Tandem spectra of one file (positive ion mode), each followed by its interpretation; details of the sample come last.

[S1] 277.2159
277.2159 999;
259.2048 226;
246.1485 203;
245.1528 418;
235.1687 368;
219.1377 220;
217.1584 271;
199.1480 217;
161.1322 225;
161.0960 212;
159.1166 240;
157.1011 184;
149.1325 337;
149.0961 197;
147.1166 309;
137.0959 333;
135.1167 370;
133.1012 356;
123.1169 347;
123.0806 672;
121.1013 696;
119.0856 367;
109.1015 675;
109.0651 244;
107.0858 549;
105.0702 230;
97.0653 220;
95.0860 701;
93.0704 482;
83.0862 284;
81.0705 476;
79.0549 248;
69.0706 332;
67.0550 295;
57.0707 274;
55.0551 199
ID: Ion formula C18H29O2+; adduct and structure open. Confidence 1.00. Eluted at 11.8 min.
Fragment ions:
- 55.0551: C4H7+
- 57.0707: C4H9+
- 67.0550: C5H7+
- 69.0706: C5H9+
- 79.0549: C6H7+
- 81.0705: C6H9+
- 83.0862: C6H11+
- 93.0704: C7H9+
- 95.0860: C7H11+
- 97.0653: C6H9O+
- 105.0702: C8H9+
- 107.0858: C8H11+
- 109.0651: C7H9O+
- 109.1015: C8H13+
- 119.0856: C9H11+
- 123.1169: C9H15+
- 135.1167: C10H15+
- 137.0959: C9H13O+
- 147.1166: C11H15+
- 149.0961: C10H13O+
- 149.1325: C11H17+
- 159.1166: C12H15+
- 161.0960: C11H13O+
- 161.1322: C12H17+
- 199.1480: C15H19+
- 219.1377: C14H19O2+
- 277.2159: C18H29O2+ precursor

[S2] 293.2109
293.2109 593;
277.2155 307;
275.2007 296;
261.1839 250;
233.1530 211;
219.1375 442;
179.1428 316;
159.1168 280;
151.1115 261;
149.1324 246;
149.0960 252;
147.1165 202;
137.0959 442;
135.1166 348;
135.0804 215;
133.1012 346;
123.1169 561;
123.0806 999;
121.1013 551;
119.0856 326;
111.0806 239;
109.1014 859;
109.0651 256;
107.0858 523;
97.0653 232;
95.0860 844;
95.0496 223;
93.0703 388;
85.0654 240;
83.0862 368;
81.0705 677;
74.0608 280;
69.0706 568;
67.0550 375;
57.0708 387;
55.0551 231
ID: Ion formula probably C18H29O3+. Confidence 0.80. Eluted at 11.8 min.
Fragment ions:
- 55.0551: C4H7+
- 57.0708: C4H9+
- 67.0550: C5H7+
- 69.0706: C5H9+
- 81.0705: C6H9+
- 83.0862: C6H11+
- 85.0654: C5H9O+
- 93.0703: C7H9+
- 95.0496: C6H7O+
- 95.0860: C7H11+
- 97.0653: C6H9O+
- 107.0858: C8H11+
- 109.0651: C7H9O+
- 109.1014: C8H13+
- 111.0806: C7H11O+
- 119.0856: C9H11+
- 123.1169: C9H15+
- 135.0804: C9H11O+
- 135.1166: C10H15+
- 137.0959: C9H13O+
- 147.1165: C11H15+
- 149.0960: C10H13O+
- 149.1324: C11H17+
- 151.1115: C10H15O+
- 159.1168: C12H15+
- 179.1428: C12H19O+
- 275.2007: C18H27O2+
- 293.2109: C18H29O3+ precursor

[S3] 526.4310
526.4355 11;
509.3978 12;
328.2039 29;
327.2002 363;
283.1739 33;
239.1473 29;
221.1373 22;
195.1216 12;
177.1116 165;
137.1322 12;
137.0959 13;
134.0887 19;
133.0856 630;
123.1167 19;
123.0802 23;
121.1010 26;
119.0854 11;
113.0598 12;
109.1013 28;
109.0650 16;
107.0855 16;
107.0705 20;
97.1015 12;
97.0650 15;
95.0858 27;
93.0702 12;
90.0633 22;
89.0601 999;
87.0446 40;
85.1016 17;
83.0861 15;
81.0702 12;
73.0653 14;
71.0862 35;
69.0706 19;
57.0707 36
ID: Likely formula C27H56O8 ([M+NH4]+, ion C27H60NO8+). Likely class: Organooxygen compounds. Confidence 0.98. Eluted at 11.8 min.
Chance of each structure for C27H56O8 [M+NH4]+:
- CCCCCCCCCCCCCOCCOCCOCCOCCOCCOCCOCCO, p=19%
- CCCCCCCCCCCC(C)OCCOCCOCCOCCOCCOCCOCCO (in silico), p=10%
- not listed, p=71%

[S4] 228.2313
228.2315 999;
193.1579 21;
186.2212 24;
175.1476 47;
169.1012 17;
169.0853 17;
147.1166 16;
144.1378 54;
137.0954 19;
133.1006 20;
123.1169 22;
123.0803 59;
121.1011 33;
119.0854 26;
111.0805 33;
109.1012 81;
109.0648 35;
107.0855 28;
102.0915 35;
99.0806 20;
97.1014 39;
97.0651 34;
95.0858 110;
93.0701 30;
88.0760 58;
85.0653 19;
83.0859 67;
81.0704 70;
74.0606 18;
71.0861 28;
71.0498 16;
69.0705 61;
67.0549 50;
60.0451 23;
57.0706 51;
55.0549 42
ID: Likely formula C14H29NO ([M+H]+, ion C14H30NO+). Confidence 0.91. Eluted at 11.8 min.
Chance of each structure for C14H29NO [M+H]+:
- 2-aminotetradec-3-en-1-ol, CCCCCCCCCCC=CC(N)CO, p=13%
- not listed, p=87%
Fragment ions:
- 55.0549: C4H7+
- 57.0706: C4H9+
- 60.0451: C2H6NO+
- 67.0549: C5H7+
- 69.0705: C5H9+
- 71.0498: C4H7O+
- 71.0861: C5H11+
- 74.0606: C3H8NO+
- 81.0704: C6H9+
- 83.0859: C6H11+
- 85.0653: C5H9O+
- 88.0760: C4H10NO+
- 93.0701: C7H9+
- 95.0858: C7H11+
- 97.0651: C6H9O+
- 97.1014: C7H13+
- 99.0806: C6H11O+
- 102.0915: C5H12NO+
- 107.0855: C8H11+
- 109.1012: C8H13+
- 111.0805: C7H11O+
- 123.1169: C9H15+
- 144.1378: C8H18NO+
- 228.2315: C14H30NO+ precursor

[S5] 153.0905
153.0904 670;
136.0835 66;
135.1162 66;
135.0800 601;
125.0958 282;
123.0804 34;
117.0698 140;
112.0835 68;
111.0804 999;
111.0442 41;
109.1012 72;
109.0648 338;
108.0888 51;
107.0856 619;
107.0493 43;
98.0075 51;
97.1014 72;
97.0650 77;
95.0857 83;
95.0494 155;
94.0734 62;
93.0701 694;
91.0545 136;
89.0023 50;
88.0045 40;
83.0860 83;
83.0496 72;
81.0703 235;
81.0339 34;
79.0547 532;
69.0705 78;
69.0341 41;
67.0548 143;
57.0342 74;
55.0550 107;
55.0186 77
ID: Ion formula C9H13O2+; adduct and structure open. Confidence 1.00. Eluted at 11.9 min.
Fragment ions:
- 55.0186: C3H3O+
- 55.0550: C4H7+
- 57.0342: C3H5O+
- 67.0548: C5H7+
- 69.0341: C4H5O+
- 69.0705: C5H9+
- 79.0547: C6H7+
- 81.0703: C6H9+
- 83.0496: C5H7O+
- 83.0860: C6H11+
- 91.0545: C7H7+
- 93.0701: C7H9+
- 95.0494: C6H7O+
- 95.0857: C7H11+
- 97.0650: C6H9O+
- 97.1014: C7H13+
- 107.0493: C7H7O+
- 107.0856: C8H11+
- 109.0648: C7H9O+
- 109.1012: C8H13+
- 111.0442: C6H7O2+
- 111.0804: C7H11O+
- 117.0698: C9H9+
- 125.0958: C8H13O+
- 135.0800: C9H11O+
- 153.0904: C9H13O2+ precursor

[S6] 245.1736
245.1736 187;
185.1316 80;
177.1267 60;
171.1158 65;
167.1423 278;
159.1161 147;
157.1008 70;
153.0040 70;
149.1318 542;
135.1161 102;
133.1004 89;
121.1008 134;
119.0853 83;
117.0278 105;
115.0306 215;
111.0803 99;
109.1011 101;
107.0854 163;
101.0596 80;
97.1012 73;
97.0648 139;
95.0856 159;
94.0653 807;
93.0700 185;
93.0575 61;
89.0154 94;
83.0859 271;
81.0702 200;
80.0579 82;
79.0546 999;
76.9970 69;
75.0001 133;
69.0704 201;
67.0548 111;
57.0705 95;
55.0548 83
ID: Ion formula C13H25O4+; adduct and structure open. Possibly formed in the source. Confidence 0.92. Eluted at 11.9 min.
Fragment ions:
- 55.0548: C4H7+
- 57.0705: C4H9+
- 67.0548: C5H7+
- 69.0704: C5H9+
- 79.0546: C6H7+
- 81.0702: C6H9+
- 83.0859: C6H11+
- 93.0700: C7H9+
- 95.0856: C7H11+
- 97.0648: C6H9O+
- 97.1012: C7H13+
- 101.0596: C5H9O2+
- 107.0854: C8H11+
- 109.1011: C8H13+
- 111.0803: C7H11O+
- 119.0853: C9H11+
- 157.1008: C12H13+
- 245.1736: C13H25O4+ precursor

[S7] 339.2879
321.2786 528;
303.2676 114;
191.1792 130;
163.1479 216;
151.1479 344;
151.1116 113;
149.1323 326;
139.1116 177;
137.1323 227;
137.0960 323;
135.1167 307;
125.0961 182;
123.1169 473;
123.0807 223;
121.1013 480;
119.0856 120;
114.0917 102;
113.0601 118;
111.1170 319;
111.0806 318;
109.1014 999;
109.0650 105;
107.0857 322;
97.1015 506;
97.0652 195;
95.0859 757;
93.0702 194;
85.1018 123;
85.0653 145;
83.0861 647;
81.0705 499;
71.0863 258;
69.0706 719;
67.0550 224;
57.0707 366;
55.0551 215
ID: Ion formula C21H39O3+; adduct and structure open. Confidence 0.99. Eluted at 11.9 min.
Fragment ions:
- 55.0551: C4H7+
- 57.0707: C4H9+
- 67.0550: C5H7+
- 69.0706: C5H9+
- 71.0863: C5H11+
- 81.0705: C6H9+
- 83.0861: C6H11+
- 85.0653: C5H9O+
- 85.1018: C6H13+
- 93.0702: C7H9+
- 95.0859: C7H11+
- 97.0652: C6H9O+
- 97.1015: C7H13+
- 107.0857: C8H11+
- 109.0650: C7H9O+
- 109.1014: C8H13+
- 111.0806: C7H11O+
- 111.1170: C8H15+
- 113.0601: C6H9O2+
- 119.0856: C9H11+
- 123.1169: C9H15+
- 125.0961: C8H13O+
- 135.1167: C10H15+
- 137.0960: C9H13O+
- 137.1323: C10H17+
- 139.1116: C9H15O+
- 149.1323: C11H17+
- 151.1116: C10H15O+
- 151.1479: C11H19+
- 163.1479: C12H19+
- 191.1792: C14H23+
- 321.2786: C21H37O2+

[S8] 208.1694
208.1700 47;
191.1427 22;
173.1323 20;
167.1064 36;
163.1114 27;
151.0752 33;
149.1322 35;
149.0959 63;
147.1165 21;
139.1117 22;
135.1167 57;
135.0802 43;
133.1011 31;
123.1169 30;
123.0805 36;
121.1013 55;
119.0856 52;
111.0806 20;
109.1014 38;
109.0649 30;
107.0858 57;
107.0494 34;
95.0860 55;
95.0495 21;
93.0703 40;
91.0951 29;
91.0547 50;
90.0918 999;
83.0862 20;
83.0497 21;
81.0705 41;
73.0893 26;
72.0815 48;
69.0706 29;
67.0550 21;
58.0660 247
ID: Ion formula C13H22NO+; adduct and structure open. Another ion of the same compound would help confirm this. Confidence 0.94. Eluted at 11.9 min.
Fragment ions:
- 58.0660: C3H8N+
- 72.0815: C4H10N+
- 81.0705: C6H9+
- 90.0918: C4H12NO+
- 91.0547: C7H7+
- 93.0703: C7H9+
- 95.0860: C7H11+
- 107.0858: C8H11+
- 119.0856: C9H11+
- 135.0802: C9H11O+
- 135.1167: C10H15+
- 149.0959: C10H13O+
- 208.1700: C13H22NO+ precursor

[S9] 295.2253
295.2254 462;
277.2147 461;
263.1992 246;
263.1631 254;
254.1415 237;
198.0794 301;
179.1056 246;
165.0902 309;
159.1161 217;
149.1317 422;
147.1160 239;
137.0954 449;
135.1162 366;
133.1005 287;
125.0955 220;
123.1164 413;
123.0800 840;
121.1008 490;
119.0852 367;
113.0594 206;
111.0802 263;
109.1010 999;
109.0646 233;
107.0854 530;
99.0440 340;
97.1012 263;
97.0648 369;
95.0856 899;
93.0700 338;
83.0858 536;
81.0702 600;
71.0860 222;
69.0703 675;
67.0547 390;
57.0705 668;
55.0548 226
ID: Ion formula C18H31O3+; adduct and structure open. Confidence 1.00. Eluted at 12.0 min.
Fragment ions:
- 55.0548: C4H7+
- 57.0705: C4H9+
- 67.0547: C5H7+
- 69.0703: C5H9+
- 71.0860: C5H11+
- 81.0702: C6H9+
- 83.0858: C6H11+
- 93.0700: C7H9+
- 95.0856: C7H11+
- 97.0648: C6H9O+
- 97.1012: C7H13+
- 99.0440: C5H7O2+
- 107.0854: C8H11+
- 109.0646: C7H9O+
- 109.1010: C8H13+
- 111.0802: C7H11O+
- 113.0594: C6H9O2+
- 119.0852: C9H11+
- 123.1164: C9H15+
- 125.0955: C8H13O+
- 295.2254: C18H31O3+ precursor

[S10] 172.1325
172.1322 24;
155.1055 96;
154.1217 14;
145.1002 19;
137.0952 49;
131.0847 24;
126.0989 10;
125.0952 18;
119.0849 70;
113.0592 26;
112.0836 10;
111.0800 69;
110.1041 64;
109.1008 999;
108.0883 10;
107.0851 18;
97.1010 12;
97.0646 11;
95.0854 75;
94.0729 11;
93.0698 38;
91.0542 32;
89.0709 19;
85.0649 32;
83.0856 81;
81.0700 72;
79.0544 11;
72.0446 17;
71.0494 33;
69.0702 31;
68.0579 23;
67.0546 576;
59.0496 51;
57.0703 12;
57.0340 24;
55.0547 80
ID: Ion formula C9H18NO2+; adduct and structure open. Confidence 1.00. Eluted at 12.0 min.
Fragment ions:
- 55.0547: C4H7+
- 59.0496: C3H7O+
- 67.0546: C5H7+
- 81.0700: C6H9+
- 83.0856: C6H11+
- 95.0854: C7H11+
- 109.1008: C8H13+
- 111.0800: C7H11O+
- 172.1322: C9H18NO2+ precursor

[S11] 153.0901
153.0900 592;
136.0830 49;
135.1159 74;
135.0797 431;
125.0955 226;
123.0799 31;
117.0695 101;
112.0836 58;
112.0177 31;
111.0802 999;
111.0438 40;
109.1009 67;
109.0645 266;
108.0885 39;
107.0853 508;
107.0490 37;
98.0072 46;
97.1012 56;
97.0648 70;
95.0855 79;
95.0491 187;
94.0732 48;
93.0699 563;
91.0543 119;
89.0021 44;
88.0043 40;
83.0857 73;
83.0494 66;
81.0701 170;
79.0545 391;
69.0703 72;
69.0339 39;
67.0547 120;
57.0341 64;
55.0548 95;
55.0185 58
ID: Ion formula C9H13O2+; adduct and structure open. Confidence 1.00. Eluted at 12.1 min.
Fragment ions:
- 55.0185: C3H3O+
- 55.0548: C4H7+
- 57.0341: C3H5O+
- 67.0547: C5H7+
- 69.0703: C5H9+
- 79.0545: C6H7+
- 81.0701: C6H9+
- 83.0494: C5H7O+
- 83.0857: C6H11+
- 91.0543: C7H7+
- 93.0699: C7H9+
- 95.0491: C6H7O+
- 95.0855: C7H11+
- 97.0648: C6H9O+
- 97.1012: C7H13+
- 107.0853: C8H11+
- 109.0645: C7H9O+
- 109.1009: C8H13+
- 111.0802: C7H11O+
- 117.0695: C9H9+
- 125.0955: C8H13O+
- 153.0900: C9H13O2+ precursor

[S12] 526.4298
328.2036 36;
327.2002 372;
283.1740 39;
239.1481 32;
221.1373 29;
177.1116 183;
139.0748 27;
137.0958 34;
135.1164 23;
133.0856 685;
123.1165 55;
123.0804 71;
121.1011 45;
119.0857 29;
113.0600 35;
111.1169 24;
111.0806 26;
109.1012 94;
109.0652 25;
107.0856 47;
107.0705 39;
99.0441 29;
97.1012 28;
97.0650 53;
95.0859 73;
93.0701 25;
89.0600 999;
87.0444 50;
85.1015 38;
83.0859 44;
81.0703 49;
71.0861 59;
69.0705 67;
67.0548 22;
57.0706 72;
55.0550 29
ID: Likely formula C27H56O8 ([M+NH4]+, ion C27H60NO8+). Likely class: Organooxygen compounds. Confidence 0.94. Eluted at 12.1 min.
Chance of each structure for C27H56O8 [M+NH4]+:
- CCCCCCCCCCCCCOCCOCCOCCOCCOCCOCCOCCO, p=19%
- CCCCCCCCCCCC(C)OCCOCCOCCOCCOCCOCCOCCO (in silico), p=10%
- not listed, p=71%
Fragment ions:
- 57.0706: C4H9+
- 69.0705: C5H9+
- 71.0861: C5H11+
- 81.0703: C6H9+
- 83.0859: C6H11+
- 87.0444: C4H7O2+
- 95.0859: C7H11+
- 97.0650: C6H9O+
- 107.0856: C8H11+
- 109.1012: C8H13+
- 123.1165: C9H15+

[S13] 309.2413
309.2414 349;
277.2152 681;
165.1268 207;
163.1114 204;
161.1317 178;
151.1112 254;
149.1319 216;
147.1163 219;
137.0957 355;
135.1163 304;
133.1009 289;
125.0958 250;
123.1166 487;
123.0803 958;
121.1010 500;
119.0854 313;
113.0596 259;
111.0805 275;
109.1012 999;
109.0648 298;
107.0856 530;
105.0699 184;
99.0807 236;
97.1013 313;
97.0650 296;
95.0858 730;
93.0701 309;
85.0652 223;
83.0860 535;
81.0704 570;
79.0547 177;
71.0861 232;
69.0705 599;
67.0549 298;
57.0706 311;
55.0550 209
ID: Level 3: related to FA 18:3;O, with +CH2 (+14.0157 Da). That gives C19H32O3 ([M+H]+). Probably one more CH2 (methylated form or homolog); the site is not known. The scaffold is a hypothesis. Eluted at 12.1 min.
Fragment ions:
- 55.0550: C4H7+
- 57.0706: C4H9+
- 67.0549: C5H7+
- 69.0705: C5H9+
- 71.0861: C5H11+
- 79.0547: C6H7+
- 81.0704: C6H9+
- 83.0860: C6H11+
- 85.0652: C5H9O+
- 93.0701: C7H9+
- 95.0858: C7H11+
- 97.0650: C6H9O+
- 97.1013: C7H13+
- 99.0807: C6H11O+
- 105.0699: C8H9+
- 107.0856: C8H11+
- 109.0648: C7H9O+
- 109.1012: C8H13+
- 111.0805: C7H11O+
- 119.0854: C9H11+
- 123.1166: C9H15+
- 125.0958: C8H13O+
- 135.1163: C10H15+
- 137.0957: C9H13O+
- 147.1163: C11H15+
- 163.1114: C11H15O+
- 309.2414: C19H33O3+ precursor

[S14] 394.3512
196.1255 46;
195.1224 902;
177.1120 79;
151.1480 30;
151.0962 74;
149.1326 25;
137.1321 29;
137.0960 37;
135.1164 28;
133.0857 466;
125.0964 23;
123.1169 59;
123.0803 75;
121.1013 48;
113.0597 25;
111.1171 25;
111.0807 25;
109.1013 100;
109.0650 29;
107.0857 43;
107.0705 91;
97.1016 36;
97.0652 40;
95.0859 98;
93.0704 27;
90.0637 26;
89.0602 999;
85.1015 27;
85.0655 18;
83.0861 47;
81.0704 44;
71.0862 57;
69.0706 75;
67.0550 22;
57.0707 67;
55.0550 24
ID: Likely formula C21H44O5 ([M+NH4]+, ion C21H48NO5+). Likely class: Organooxygen compounds. Confidence 0.94. Eluted at 12.2 min.
Chance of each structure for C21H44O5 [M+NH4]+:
- 2-[2-[2-(2-tridecoxyethoxy)ethoxy]ethoxy]ethanol, CCCCCCCCCCCCCOCCOCCOCCOCCO, p=13%
- 2-[2-[2-(2-tridecan-7-yloxyethoxy)ethoxy]ethoxy]ethanol, CCCCCCC(CCCCCC)OCCOCCOCCOCCO, p=6%
- CCCCCCCCCCCC(C)OCCOCCOCCOCCO (in silico), p=4%
- not listed, p=77%
Fragment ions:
- 57.0707: C4H9+
- 69.0706: C5H9+
- 71.0862: C5H11+
- 81.0704: C6H9+
- 83.0861: C6H11+
- 95.0859: C7H11+
- 107.0705: C4H11O3+
- 107.0857: C8H11+
- 109.1013: C8H13+
- 123.1169: C9H15+
- 151.0962: C6H15O4+
- 195.1224: C8H19O5+

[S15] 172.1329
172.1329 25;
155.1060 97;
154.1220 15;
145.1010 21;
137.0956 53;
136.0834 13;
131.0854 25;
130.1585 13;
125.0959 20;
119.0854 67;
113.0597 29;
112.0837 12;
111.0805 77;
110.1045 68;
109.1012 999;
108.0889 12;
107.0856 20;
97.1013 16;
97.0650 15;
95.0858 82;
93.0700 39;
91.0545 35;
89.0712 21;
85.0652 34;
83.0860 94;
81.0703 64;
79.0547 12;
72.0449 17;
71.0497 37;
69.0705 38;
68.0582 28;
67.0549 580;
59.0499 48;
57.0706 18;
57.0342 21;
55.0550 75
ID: Ion formula C9H18NO2+; adduct and structure open. Confidence 1.00. Eluted at 12.2 min.
Fragment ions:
- 55.0550: C4H7+
- 59.0499: C3H7O+
- 67.0549: C5H7+
- 81.0703: C6H9+
- 83.0860: C6H11+
- 95.0858: C7H11+
- 109.1012: C8H13+
- 111.0805: C7H11O+
- 119.0854: C9H11+
- 137.0956: C9H13O+
- 172.1329: C9H18NO2+ precursor

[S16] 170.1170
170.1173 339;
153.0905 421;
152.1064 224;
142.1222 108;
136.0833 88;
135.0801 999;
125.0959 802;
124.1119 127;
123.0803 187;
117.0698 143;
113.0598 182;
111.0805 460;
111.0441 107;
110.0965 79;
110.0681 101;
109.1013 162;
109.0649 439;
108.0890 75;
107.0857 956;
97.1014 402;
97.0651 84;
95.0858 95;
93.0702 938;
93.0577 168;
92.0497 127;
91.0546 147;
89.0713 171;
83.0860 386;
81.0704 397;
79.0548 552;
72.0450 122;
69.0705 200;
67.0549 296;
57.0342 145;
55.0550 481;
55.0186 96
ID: Ion formula C9H16NO2+; adduct and structure open. Confidence 1.00. Eluted at 12.3 min.
Fragment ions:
- 55.0186: C3H3O+
- 55.0550: C4H7+
- 57.0342: C3H5O+
- 67.0549: C5H7+
- 69.0705: C5H9+
- 72.0450: C3H6NO+
- 79.0548: C6H7+
- 81.0704: C6H9+
- 83.0860: C6H11+
- 91.0546: C7H7+
- 92.0497: C6H6N+
- 93.0577: C6H7N+•
- 93.0702: C7H9+
- 95.0858: C7H11+
- 97.0651: C6H9O+
- 97.1014: C7H13+
- 107.0857: C8H11+
- 109.0649: C7H9O+
- 109.1013: C8H13+
- 110.0965: C7H12N+
- 111.0441: C6H7O2+
- 111.0805: C7H11O+
- 113.0598: C6H9O2+
- 117.0698: C9H9+
- 124.1119: C8H14N+
- 125.0959: C8H13O+
- 135.0801: C9H11O+
- 142.1222: C8H16NO+
- 170.1173: C9H16NO2+ precursor

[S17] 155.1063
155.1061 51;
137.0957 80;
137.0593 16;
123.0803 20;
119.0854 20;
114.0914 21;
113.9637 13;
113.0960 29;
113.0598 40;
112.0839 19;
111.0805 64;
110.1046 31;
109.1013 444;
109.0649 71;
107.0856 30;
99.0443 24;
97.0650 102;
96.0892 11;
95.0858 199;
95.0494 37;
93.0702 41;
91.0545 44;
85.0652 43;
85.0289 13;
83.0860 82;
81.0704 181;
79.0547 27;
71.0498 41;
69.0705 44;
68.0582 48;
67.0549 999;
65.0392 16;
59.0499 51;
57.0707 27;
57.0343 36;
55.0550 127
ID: Likely formula C9H14O2 ([M+H]+, ion C9H15O2+). Confidence 0.81. Eluted at 12.3 min.
Fragment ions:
- 55.0550: C4H7+
- 59.0499: C3H7O+
- 67.0549: C5H7+
- 69.0705: C5H9+
- 71.0498: C4H7O+
- 81.0704: C6H9+
- 83.0860: C6H11+
- 85.0652: C5H9O+
- 91.0545: C7H7+
- 93.0702: C7H9+
- 95.0858: C7H11+
- 97.0650: C6H9O+
- 109.0649: C7H9O+
- 109.1013: C8H13+
- 111.0805: C7H11O+
- 137.0957: C9H13O+
- 155.1061: C9H15O2+ precursor

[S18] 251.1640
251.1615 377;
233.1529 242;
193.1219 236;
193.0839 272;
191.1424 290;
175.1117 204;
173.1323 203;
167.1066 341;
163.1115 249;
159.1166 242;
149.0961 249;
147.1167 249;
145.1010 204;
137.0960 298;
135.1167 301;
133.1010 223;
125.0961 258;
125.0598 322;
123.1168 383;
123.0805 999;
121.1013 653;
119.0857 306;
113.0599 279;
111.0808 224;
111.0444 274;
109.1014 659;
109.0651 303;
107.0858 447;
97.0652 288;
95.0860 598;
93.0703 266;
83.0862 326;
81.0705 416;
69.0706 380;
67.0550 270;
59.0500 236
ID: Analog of Nootkatone (C=C(C)C1CCC2=CC(=O)CC(C)C2(C)C1); mass difference +31.9898, +O2. That gives C15H22O3 ([M+H]+). The scaffold is a hypothesis. Eluted at 12.3 min.
Fragment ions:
- 67.0550: C5H7+
- 69.0706: C5H9+
- 81.0705: C6H9+
- 83.0862: C6H11+
- 93.0703: C7H9+
- 95.0860: C7H11+
- 97.0652: C6H9O+
- 107.0858: C8H11+
- 109.0651: C7H9O+
- 109.1014: C8H13+
- 111.0444: C6H7O2+
- 111.0808: C7H11O+
- 113.0599: C6H9O2+
- 119.0857: C9H11+
- 123.1168: C9H15+
- 125.0598: C7H9O2+
- 125.0961: C8H13O+
- 135.1167: C10H15+
- 137.0960: C9H13O+
- 145.1010: C11H13+
- 147.1167: C11H15+
- 149.0961: C10H13O+
- 159.1166: C12H15+
- 163.1115: C11H15O+
- 167.1066: C10H15O2+
- 173.1323: C13H17+
- 193.1219: C12H17O2+

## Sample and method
Source given for the study: environmental samples
Study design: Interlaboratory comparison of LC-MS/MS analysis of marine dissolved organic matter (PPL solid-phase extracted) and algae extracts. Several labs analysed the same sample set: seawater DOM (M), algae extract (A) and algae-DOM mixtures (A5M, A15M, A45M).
Method: laboratory 12
Extract: PPL solid-phase extraction
Material: algae extract 15% in marine DOM
Dataset: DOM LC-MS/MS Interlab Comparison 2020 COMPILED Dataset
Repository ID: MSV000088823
